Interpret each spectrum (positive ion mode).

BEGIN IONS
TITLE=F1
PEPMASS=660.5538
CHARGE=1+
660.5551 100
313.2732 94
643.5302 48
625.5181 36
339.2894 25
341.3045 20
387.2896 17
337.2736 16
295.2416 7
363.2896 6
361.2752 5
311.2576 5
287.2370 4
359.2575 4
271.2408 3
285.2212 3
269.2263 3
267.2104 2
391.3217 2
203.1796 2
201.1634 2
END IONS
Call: Fragment formulas: 643.5302 C41H71O5+, 625.5181 C41H69O4+, 387.2896 C25H39O3+, 341.3045 C21H41O3+, 339.2894 C21H39O3+, 313.2732 C19H37O3+. [M+NH4]+ of DG 38:5, C41H70O5 (rule-based lipid annotation). It comes off at 7.8 min.

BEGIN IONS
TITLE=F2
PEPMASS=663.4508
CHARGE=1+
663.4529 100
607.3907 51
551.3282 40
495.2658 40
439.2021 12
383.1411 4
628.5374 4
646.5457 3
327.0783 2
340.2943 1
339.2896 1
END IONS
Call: Putatively Tris(2,4-di-tert-butylphenyl)phosphate (C42H63O4P, [M+H]+): CC(C)(C)c1ccc(OP(=O)(Oc2ccc(C(C)(C)C)cc2C(C)(C)C)Oc2ccc(C(C)(C)C)cc2C(C)(C)C)c(C(C)(C)C)c1. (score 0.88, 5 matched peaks). It comes off at 7.8 min.

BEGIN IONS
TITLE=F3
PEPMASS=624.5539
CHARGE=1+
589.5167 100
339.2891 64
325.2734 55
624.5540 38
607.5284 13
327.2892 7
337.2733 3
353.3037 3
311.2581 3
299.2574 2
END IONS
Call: Fragments: 607.5284 C38H71O5+, 589.5167 C38H69O4+, 339.2891 C21H39O3+, 327.2892 C20H39O3+, 325.2734 C20H37O3+. Lipid: DG 17:1_18:1 (C38H70O5, [M+NH4]+). It comes off at 7.8 min.

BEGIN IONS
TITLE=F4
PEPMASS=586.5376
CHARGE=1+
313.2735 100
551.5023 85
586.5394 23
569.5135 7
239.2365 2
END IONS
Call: DG 16:0_16:0, C35H68O5, [M+NH4]+; diacylglycerol by its class-specific fragments. It comes off at 7.8 min.

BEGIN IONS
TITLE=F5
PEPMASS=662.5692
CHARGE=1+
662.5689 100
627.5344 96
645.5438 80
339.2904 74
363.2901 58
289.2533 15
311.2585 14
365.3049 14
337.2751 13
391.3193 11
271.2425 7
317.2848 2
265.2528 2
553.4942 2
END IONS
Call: [M+NH4]+ of DG 18:1_20:3, C41H72O5 (rule-based lipid annotation). It comes off at 7.8 min.

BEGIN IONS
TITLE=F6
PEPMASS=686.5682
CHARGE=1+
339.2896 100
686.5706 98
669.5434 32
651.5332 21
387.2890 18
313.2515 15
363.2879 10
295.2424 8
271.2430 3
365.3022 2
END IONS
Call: [M+NH4]+ of DG 40:6, C43H72O5 (rule-based lipid annotation). It comes off at 7.8 min.

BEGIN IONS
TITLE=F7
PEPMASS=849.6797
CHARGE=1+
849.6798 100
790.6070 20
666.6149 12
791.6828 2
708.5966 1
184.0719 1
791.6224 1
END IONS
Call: Lipid SM 43:2;O2 (C48H95N2O6P, [M+Na]+); chains and positions are not fixed. Estimated probability 0.99. It comes off at 7.9 min.

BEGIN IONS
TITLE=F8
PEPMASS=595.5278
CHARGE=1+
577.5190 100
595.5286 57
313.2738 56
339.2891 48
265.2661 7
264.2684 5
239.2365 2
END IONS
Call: Ion formula probably C37H71O5+. It comes off at 7.9 min.

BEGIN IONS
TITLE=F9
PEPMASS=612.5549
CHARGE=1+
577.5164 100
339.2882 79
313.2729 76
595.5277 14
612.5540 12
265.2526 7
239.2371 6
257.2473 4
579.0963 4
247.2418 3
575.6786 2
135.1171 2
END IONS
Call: Level 3: DG 16:0_18:1 | C37H70O5 | [M+NH4]+. It comes off at 7.9 min.

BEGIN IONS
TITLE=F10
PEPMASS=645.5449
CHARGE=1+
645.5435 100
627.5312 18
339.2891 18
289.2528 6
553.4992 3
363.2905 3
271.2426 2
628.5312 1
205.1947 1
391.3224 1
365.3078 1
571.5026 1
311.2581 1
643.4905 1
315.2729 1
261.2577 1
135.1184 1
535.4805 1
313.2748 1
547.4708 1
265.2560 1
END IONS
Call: C41H73O5+; most likely C41H72O5 as [M+H]+. No structure assigned. Likely class: Glycerolipids. Estimated probability 1.00. It comes off at 7.9 min.

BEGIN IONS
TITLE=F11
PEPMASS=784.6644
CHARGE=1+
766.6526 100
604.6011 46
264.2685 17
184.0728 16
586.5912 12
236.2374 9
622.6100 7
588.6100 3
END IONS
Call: Peaks explained: 766.6526 C46H88NO7+, 604.6011 C40H78NO2+, 586.5912 C40H76NO+, 264.2685 C18H34N+. C46H90NO8+; most likely C46H89NO8 as [M+H]+. No structure assigned. Estimated probability 1.00. It comes off at 7.9 min.

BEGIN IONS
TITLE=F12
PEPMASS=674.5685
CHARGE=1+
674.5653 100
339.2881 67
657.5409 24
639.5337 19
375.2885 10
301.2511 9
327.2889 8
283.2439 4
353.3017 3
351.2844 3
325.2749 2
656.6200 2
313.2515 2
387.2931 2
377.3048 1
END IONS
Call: Best formula C40H77NO5 as [M+Na]+; not identified further. It comes off at 8.0 min.

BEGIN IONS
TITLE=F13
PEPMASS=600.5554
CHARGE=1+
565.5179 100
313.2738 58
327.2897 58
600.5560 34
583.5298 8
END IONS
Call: Fragments are those of a diacylglycerol. Mass fits DG 16:0_17:0, C36H70O5, as [M+NH4]+. It comes off at 8.0 min.

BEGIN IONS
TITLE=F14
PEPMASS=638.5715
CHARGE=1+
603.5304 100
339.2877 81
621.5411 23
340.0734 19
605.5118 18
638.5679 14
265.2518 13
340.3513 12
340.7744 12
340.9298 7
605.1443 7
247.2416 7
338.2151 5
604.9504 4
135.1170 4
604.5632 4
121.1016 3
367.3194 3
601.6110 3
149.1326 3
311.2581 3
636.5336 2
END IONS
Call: Peaks explained: 621.5411 C39H73O5+, 603.5304 C39H71O4+, 339.2877 C21H39O3+, 265.2518 C18H33O+, 247.2416 C18H31+, 135.1170 C10H15+. Fragments are those of a diacylglycerol. Mass fits DG 18:1_18:1, C39H72O5, as [M+NH4]+. It comes off at 8.0 min.

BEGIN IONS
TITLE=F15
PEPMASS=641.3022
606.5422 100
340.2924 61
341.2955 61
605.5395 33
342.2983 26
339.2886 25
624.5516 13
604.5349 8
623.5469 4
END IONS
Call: No annotation. It comes off at 8.0 min.

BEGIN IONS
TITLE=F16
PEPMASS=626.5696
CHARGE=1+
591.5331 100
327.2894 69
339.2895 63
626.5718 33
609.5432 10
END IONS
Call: Peaks explained: 609.5432 C38H73O5+, 591.5331 C38H71O4+, 339.2895 C21H39O3+, 327.2894 C20H39O3+. Fragments are those of a diacylglycerol. Mass fits DG 17:0_18:1, C38H72O5, as [M+NH4]+. It comes off at 8.1 min.

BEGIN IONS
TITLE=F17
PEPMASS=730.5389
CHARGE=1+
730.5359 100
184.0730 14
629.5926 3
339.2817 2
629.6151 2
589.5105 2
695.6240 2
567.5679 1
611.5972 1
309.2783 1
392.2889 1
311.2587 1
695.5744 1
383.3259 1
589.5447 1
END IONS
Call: phosphatidylcholine; PC 32:2; C40H76NO8P; [M+H]+. It comes off at 8.1 min.

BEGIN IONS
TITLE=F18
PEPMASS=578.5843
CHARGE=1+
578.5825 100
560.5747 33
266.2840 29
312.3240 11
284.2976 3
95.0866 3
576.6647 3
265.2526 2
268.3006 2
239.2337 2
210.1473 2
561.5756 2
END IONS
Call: Peaks explained: 560.5747 C38H74NO+, 312.3240 C20H42NO+, 268.3006 C18H38N+, 266.2840 C18H36N+, 265.2526 C18H33O+. Composition C38H76NO2+; not identified further. Estimated probability 1.00. It comes off at 8.1 min.

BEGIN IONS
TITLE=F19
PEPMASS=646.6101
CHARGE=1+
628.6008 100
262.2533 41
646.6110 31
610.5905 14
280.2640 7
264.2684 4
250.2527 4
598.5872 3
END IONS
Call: C42H80NO3+; most likely C42H79NO3 as [M+H]+. No structure assigned. Likely class: Sphingolipids. Estimated probability 0.99. It comes off at 8.1 min.

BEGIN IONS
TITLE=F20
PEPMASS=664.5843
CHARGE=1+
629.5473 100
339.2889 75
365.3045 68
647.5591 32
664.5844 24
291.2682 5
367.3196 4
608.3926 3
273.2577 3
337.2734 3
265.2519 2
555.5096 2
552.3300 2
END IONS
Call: Fragment formulas: 647.5591 C41H75O5+, 629.5473 C41H73O4+, 365.3045 C23H41O3+, 339.2889 C21H39O3+, 291.2682 C20H35O+. Lipid: DG 18:1_20:2 (C41H74O5, [M+NH4]+). It comes off at 8.1 min.

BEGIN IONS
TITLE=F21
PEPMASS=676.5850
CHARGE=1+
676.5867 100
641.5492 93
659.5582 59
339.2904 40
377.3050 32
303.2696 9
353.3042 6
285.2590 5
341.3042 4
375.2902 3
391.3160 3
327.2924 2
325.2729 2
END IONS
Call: Fragment formulas: 659.5582 C42H75O5+, 641.5492 C42H73O4+, 377.3050 C24H41O3+, 353.3042 C22H41O3+, 339.2904 C21H39O3+, 303.2696 C21H35O+. Fragments are those of a diacylglycerol. Mass fits DG 18:1_21:3, C42H74O5, as [M+NH4]+. It comes off at 8.1 min.

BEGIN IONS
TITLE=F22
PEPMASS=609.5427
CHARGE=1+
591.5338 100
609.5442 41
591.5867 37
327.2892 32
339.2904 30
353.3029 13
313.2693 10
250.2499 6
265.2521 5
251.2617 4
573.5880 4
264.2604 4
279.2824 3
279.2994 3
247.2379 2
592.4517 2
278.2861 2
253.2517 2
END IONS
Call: Peaks explained: 591.5338 C38H71O4+, 339.2904 C21H39O3+, 327.2892 C20H39O3+. C38H73O5+; most likely C38H72O5 as [M+H]+. No structure assigned. Likely class: Glycerolipids. Estimated probability 0.98. It comes off at 8.2 min.

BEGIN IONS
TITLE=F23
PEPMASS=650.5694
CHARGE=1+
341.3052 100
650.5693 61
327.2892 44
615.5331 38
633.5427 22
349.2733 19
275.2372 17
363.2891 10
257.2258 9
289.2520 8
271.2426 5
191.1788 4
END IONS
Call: [M+NH4]+ of DG 37:3, C40H72O5 (rule-based lipid annotation). It comes off at 8.2 min.

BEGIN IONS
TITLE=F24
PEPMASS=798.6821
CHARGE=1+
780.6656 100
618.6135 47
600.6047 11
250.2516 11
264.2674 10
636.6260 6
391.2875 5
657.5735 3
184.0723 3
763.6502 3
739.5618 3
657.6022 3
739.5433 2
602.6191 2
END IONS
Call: C47H92NO8+; most likely C47H91NO8 as [M+H]+. No structure assigned. Likely class: Sphingolipids. Estimated probability 0.99. It comes off at 8.2 min.

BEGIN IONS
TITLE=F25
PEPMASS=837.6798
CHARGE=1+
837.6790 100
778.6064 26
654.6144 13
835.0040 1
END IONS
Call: Lipid SM 42:1;O2 (C47H95N2O6P, [M+Na]+); chains and positions are not fixed. Estimated probability 0.94. It comes off at 8.2 min.

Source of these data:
Organism or sample type: Homo sapiens
Run details: time: 24 hours; material: cells; genotype: empty vector; strain: HuH-7_Lok; method: positive mode QTOF; dose: 200 uM; medium: delipidated serum DMEM; treatment: BSA-oleic acid
Data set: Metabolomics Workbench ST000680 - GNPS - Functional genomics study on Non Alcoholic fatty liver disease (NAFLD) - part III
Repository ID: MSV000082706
